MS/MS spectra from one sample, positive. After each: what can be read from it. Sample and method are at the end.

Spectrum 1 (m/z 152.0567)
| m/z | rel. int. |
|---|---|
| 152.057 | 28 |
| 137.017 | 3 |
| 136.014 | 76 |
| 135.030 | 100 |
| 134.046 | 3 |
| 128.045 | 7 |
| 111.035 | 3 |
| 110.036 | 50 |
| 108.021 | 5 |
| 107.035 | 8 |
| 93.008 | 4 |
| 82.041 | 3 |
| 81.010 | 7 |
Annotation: Fragment formulas: 135.030 C5H3N4O+, 110.036 C4H4N3O+. The ion is C5H6N5O+. Class: Imidazopyrimidines. Estimated probability 1.00. It comes off at 23 s.

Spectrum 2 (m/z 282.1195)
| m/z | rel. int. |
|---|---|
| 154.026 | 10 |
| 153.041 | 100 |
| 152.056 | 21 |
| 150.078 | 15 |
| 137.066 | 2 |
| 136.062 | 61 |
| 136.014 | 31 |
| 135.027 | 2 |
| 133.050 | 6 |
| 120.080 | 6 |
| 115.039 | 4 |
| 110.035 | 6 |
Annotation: Fragment formulas: 153.041 C5H5N4O2+, 136.062 C5H6N5+. Ion C11H16N5O4+, likely [M+H]+ of C11H15N5O4; structure open. Estimated probability 0.95. It comes off at 29 s.

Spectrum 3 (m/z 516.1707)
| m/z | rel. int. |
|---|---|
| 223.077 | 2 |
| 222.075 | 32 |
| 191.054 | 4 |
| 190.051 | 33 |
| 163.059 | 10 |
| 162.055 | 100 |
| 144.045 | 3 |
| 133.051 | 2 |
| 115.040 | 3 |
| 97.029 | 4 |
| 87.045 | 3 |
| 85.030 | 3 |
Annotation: Fragment formulas: 190.051 C10H8NO3+, 162.055 C9H8NO2+. The ion is C22H30NO13+. Estimated probability 0.98. It comes off at 64 s.

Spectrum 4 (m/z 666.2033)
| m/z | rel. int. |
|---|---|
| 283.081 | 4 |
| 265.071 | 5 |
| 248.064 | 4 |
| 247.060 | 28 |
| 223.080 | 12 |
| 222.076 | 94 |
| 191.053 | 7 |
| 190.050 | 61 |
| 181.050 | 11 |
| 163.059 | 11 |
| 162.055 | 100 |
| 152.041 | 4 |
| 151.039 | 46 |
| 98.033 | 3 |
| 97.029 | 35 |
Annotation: Peaks explained: 222.076 C11H12NO4+, 162.055 C9H8NO2+. The ion is C30H36NO16+. Class: Tannins. Estimated probability 0.95. It comes off at 211 s.

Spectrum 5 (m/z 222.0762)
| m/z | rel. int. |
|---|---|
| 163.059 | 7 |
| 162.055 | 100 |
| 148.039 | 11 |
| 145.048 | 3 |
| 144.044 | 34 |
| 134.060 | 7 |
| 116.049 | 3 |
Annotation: Fragments: 162.055 C9H8NO2+, 144.044 C9H6NO+. Ion C11H12NO4+, likely [M+H]+ of C11H11NO4; structure open. Class: Indoles and derivatives. Estimated probability 0.99. It comes off at 212 s.
Chance of each structure for C11H11NO4 [M+H]+: 0.11 Methyl 5-hydroxyoxindole-3-acetate, COC(=O)CC1C(=O)Nc2ccc(O)cc21; 0.05 3,5-dihydroxy-3-(2-oxopropyl)-1H-indol-2-one, CC(=O)CC1(O)C(=O)Nc2ccc(O)cc21; 0.84 something else

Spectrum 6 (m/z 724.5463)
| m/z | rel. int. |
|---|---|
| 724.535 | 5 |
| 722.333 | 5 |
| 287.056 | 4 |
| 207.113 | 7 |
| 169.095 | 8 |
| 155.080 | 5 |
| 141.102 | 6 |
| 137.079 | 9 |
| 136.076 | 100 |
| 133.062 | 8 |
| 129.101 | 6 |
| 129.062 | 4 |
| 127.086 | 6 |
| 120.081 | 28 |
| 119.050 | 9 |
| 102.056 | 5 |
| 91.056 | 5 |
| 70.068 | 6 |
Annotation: Not annotated. It comes off at 219 s.

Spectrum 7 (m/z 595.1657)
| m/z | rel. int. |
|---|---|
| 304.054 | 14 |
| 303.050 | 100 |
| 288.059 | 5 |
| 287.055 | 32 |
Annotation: Assigned ions: 303.050 C15H11O7+, 287.055 C15H11O6+. [M+H]+, C27H30O15, CC1OC(Oc2cc(O)c3c(=O)c(OC4OC(C)C(O)C(O)C4O)c(-c4ccc(O)c(O)c4)oc3c2)C(O)C(O)C1O, Quercetin-3,7-O-alpha-L-dirhamnopyranoside [level 2] Regioisomers cannot be ruled out by MS2. Class: Flavonoids. It comes off at 222 s.

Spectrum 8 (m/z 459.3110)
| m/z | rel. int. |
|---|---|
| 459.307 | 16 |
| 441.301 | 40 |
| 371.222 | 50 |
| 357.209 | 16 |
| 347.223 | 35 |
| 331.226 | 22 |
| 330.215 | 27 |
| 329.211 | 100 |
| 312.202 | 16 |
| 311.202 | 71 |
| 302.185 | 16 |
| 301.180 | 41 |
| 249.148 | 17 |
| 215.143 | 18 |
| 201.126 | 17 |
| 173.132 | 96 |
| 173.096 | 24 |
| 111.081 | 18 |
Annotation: Assigned ions: 371.222 C23H31O4+, 329.211 C21H29O3+, 311.202 C21H27O2+, 173.132 C13H17+. The ion is C28H43O5+. Class: Steroids and steroid derivatives. Estimated probability 1.00. It comes off at 246 s.
Chance of each structure for C28H44O6 [M+H-H2O]+: 0.07 CC(C)C(C)C1OC1C(C)(O)C1CCC2(O)C3=CC(=O)C4CC(O)C(O)CC4(C)C3CCC12C; 0.05 C=C(CC(O)C(C)(O)C1CCC2(O)C3=CC(=O)C4CC(O)C(O)CC4(C)C3CCC12C)C(C)C; 0.88 something else

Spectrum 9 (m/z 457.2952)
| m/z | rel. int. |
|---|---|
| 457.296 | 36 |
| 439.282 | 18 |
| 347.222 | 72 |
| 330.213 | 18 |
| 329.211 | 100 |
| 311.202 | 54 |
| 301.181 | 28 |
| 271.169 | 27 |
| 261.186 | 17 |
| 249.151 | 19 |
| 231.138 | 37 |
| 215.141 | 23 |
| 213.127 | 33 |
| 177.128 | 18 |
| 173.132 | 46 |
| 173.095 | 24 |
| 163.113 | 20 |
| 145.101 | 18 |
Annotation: Assigned ions: 347.222 C21H31O4+, 329.211 C21H29O3+, 311.202 C21H27O2+, 173.132 C13H17+. The ion is C28H41O5+. Estimated probability 0.99. It comes off at 250 s.

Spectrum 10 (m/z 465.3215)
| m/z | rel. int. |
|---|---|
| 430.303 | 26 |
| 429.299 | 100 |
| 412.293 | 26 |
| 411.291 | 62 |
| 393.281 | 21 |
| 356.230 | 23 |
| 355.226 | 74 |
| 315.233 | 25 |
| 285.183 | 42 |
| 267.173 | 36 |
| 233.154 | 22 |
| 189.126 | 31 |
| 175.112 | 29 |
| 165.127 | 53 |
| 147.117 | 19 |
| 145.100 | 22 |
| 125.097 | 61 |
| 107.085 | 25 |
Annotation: Fragments: 429.299 C27H41O4+, 411.291 C27H39O3+. The ion is C27H45O6+. Class: Steroids and steroid derivatives. Estimated probability 1.00. It comes off at 260 s.
Chance of each structure for C27H44O6 [M+H]+: 0.07 2-Deoxy-20-hydroxyecdysone, CC(C)(O)CCC(O)C(C)(O)C1CCC2(O)C3=CC(=O)C4CC(O)CCC4(C)C3CCC12C; 0.06 CC(C)(O)CCC(O)C(C)(O)C1CCC2C3=CC(=O)C4CC(O)C(O)CC4(C)C3CCC21C; 0.87 something else

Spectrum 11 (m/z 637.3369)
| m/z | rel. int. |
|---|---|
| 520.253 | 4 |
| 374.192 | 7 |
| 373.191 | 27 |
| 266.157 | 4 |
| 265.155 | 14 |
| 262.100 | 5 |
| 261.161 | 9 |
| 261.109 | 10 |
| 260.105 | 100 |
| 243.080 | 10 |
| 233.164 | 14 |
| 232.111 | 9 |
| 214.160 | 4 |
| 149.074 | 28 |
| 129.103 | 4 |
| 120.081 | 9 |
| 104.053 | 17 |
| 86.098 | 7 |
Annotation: Ion C30H49N6O7S+, likely [M+H]+ of C30H48N6O7S; structure open. Class: Carboxylic acids and derivatives. Estimated probability 0.99. It comes off at 260 s.
Chance of each structure for C30H48N6O7S [M+H]+: 0.09 CSCCC(N)C(=O)NC(CCC(N)=O)C(=O)NC(CC(C)C)C(=O)NC(Cc1ccccc1)C(=O)NC(C(=O)O)C(C)C (in silico); 0.08 CCC(C)C(NC(=O)C(CCC(N)=O)NC(=O)C(N)CCSC)C(=O)NC(Cc1ccccc1)C(=O)NC(C(=O)O)C(C)C (in silico); 0.83 something else

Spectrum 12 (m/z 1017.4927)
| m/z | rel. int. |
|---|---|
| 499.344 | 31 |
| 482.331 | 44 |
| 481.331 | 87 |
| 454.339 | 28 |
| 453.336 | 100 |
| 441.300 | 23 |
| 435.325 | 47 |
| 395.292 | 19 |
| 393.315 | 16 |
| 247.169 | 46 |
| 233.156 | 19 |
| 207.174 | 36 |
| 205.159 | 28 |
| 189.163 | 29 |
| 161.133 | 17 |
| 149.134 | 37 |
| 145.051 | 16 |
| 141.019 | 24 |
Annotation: Fragment formulas: 481.331 C31H45O4+, 453.336 C30H45O3+. The ion is C49H77O22+. Estimated probability 0.93. It comes off at 274 s.

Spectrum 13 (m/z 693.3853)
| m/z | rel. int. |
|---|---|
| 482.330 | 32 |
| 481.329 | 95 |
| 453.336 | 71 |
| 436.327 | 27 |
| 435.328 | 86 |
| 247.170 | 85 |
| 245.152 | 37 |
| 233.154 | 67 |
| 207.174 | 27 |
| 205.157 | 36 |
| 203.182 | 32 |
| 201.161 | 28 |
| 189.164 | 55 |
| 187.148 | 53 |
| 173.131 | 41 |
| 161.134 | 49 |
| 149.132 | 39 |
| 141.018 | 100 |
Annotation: Peaks explained: 453.336 C30H45O3+, 435.328 C30H43O2+, 247.170 C16H23O2+, 233.154 C15H21O2+, 189.164 C14H21+, 141.018 C6H5O4+. Ion C37H57O12+, likely [M+H]+ of C37H56O12; structure open. Estimated probability 0.94. It comes off at 281 s.

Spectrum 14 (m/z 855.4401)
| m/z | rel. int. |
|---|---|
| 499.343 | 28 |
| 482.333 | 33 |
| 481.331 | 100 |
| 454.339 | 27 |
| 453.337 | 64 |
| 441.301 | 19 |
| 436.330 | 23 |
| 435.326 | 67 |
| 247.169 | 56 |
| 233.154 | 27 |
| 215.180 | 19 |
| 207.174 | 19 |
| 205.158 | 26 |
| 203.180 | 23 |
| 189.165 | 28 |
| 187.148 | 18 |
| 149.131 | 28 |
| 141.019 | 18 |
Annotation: Fragments: 481.331 C31H45O4+, 453.337 C30H45O3+, 435.326 C30H43O2+. Ion C43H67O17+, likely [M+H]+ of C43H66O17; structure open. Estimated probability 0.96. It comes off at 281 s.
Chance of each structure for C43H66O17 [M+H]+: 0.11 COC(=O)C1(C)CCC2(C(=O)OC3OC(CO)C(O)C(O)C3O)CCC3(C)C(=CCC4C5(C)CCC(OC6OC(C(=O)O)C(O)C(O)C6O)C(C)(CO)C5CCC43C)C2C1 (in silico); 0.89 something else

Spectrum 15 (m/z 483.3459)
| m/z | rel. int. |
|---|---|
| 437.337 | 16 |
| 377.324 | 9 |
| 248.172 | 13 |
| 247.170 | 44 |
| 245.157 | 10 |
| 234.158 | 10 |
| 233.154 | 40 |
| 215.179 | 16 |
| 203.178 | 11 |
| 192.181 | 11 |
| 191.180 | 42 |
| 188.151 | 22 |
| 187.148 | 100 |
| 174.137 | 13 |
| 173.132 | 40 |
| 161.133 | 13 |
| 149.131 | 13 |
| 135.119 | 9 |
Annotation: The ion is C31H47O4+. Estimated probability 1.00. It comes off at 284 s.

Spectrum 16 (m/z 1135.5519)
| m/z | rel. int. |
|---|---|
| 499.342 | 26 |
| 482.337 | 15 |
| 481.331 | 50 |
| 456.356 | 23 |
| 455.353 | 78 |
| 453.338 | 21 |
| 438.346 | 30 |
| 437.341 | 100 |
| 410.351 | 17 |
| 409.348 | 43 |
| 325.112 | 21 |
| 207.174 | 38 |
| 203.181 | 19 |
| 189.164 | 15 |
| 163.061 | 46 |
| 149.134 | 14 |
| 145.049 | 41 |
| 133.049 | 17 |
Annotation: Fragment formulas: 481.331 C31H45O4+, 455.353 C30H47O3+, 437.341 C30H45O2+, 409.348 C29H45O+, 163.061 C6H11O5+, 145.049 C6H9O4+. Ion C54H87O25+, likely [M+H]+ of C54H86O25; structure open. Class: Prenol lipids. Estimated probability 0.95. It comes off at 287 s.

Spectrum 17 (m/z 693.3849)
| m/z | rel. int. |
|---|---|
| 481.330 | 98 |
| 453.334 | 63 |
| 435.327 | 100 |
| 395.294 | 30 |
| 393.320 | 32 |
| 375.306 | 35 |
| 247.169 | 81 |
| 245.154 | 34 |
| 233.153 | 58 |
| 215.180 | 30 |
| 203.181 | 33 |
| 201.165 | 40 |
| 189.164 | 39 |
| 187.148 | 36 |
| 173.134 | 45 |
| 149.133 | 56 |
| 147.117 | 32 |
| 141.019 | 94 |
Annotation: Peaks explained: 435.327 C30H43O2+, 247.169 C16H23O2+, 141.019 C6H5O4+. Ion C37H57O12+, likely [M+H]+ of C37H56O12; structure open. Estimated probability 0.94. It comes off at 322 s.

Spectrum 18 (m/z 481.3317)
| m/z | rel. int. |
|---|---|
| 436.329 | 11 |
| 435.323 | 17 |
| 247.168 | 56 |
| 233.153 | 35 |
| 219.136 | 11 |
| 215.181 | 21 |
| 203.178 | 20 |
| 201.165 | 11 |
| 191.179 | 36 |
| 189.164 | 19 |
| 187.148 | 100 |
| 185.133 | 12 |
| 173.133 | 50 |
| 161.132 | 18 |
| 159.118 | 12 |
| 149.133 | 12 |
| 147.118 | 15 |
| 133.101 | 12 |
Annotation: Assigned ions: 233.153 C15H21O2+, 191.179 C14H23+, 187.148 C14H19+, 173.133 C13H17+. The ion is C31H45O4+. Estimated probability 0.98. It comes off at 323 s.

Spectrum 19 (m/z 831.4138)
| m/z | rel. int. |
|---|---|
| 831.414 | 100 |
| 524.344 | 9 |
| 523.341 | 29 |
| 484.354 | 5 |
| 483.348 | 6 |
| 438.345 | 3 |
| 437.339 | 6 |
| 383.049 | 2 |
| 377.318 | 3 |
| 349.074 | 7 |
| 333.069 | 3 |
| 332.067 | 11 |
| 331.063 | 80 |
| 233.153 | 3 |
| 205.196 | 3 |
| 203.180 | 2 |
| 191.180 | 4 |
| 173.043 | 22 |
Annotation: Fragments: 523.341 C31H48NaO5+, 349.074 C11H18NaO11+, 331.063 C11H16NaO10+, 173.043 C5H10NaO5+. Ion C42H64NaO15+, likely [M+Na]+ of C42H64O15; structure open. Estimated probability 0.96. It comes off at 352 s.

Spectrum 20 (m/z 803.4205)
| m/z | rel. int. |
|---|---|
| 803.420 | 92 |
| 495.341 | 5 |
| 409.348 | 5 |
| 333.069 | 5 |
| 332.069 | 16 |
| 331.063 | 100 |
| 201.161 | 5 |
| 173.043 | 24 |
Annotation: Assigned ions: 409.348 C29H45O+, 331.063 C11H16NaO10+, 173.043 C5H10NaO5+. Ion C41H64NaO14+, likely [M+Na]+ of C41H64O14; structure open. Estimated probability 0.95. It comes off at 356 s.
Chance of each structure for C41H64O14 [M+Na]+: 0.05 CC1(C)CCC2(C(=O)O)CCC3(C)C(=CCC4C5(C)CCC(OC6OC(C(=O)O)C(O)C(O)C6OC6OCC(O)C(O)C6O)C(C)(CO)C5CCC43C)C2C1; 0.05 CC1(C)CCC2(C(=O)O)CCC3(C)C(=CCC4C5(C)CCC(OC6OC(C(=O)O)C(O)C(OC7OCC(O)C(O)C7O)C6O)C(C)(CO)C5CCC43C)C2C1; 0.03 CC1(C)CCC2(C(=O)O)C(O)CC3(C)C(=CCC4C5(C)CCC(OC6OC(C(=O)O)C(OC7OCC(O)C(O)C7O)C(O)C6O)C(C)(C)C5CCC43C)C2C1; 0.87 something else

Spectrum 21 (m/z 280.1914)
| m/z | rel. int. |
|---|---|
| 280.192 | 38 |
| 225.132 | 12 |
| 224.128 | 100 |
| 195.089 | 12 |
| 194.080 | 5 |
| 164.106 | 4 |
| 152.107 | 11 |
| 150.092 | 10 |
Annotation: Peaks explained: 224.128 C12H18NO3+, 152.107 C9H14NO+. Ion C16H26NO3+, likely [M+H]+ of C16H25NO3; structure open. Estimated probability 0.97. It comes off at 419 s.

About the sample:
Source given for the study: food metagenome
Mass spectrometer: maXis
Study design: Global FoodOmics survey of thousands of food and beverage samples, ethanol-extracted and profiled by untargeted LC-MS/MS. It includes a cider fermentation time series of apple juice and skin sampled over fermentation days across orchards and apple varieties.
Run details: extract: ethanol-water; method: C18 reverse phase, positive ESI, maXis Impact HD; material: food
Project: GFOP - Food - Plate1-26;28
MassIVE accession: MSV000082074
